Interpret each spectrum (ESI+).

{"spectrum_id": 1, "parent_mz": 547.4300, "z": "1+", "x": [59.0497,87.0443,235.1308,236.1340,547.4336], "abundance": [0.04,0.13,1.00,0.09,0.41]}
No confident match or formula. Elutes at 380 s.

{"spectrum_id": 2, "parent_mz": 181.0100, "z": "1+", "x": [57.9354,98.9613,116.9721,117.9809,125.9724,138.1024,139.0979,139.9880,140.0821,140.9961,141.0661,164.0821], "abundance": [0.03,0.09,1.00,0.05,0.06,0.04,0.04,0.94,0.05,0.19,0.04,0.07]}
Not annotated. Elutes at 382 s.

{"spectrum_id": 3, "parent_mz": 572.5400, "z": "1+", "x": [57.0705,60.0449,67.0546,69.0702,71.0862,73.0286,81.0701,83.0857,86.0602,89.0598,93.0700,95.0856,97.1014,109.1015,135.1172,252.2691,261.1458,264.2686,265.2519,282.2788,283.2827,300.2890,411.3627,412.3659,413.3703,536.5032,554.5142,555.5192], "abundance": [0.05,0.74,0.05,0.10,0.04,0.04,0.27,0.09,0.04,0.04,0.05,0.12,0.05,0.05,0.05,0.05,0.46,0.37,0.11,0.71,0.09,0.20,1.00,0.42,0.14,0.03,0.34,0.15], "ion": ["C4H9+","C2H6NO+","C5H7+","C5H9+","","","C6H9+","C6H11+","","","C7H9+","C7H11+","C7H13+","C8H13+","C10H15+","C17H34N+","","C18H34N+","C18H33O+","C18H36NO+","","C18H38NO2+","","","","","",""]}
Level 3: Cer 18:1;O2/20:2 | C38H71NO3 | [M+H-H2O]+. Elutes at 382 s.

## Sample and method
Organism or sample type: Homo sapiens
Mass spectrometer: Q Exactive
Study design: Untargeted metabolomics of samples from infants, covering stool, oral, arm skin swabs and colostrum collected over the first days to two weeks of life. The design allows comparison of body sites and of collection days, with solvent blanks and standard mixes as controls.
Sample metadata: time: day 2; material: feces; extract: ethanol-water (9:1); method: C18 reverse phase, positive ESI, Q Exactive
Accession: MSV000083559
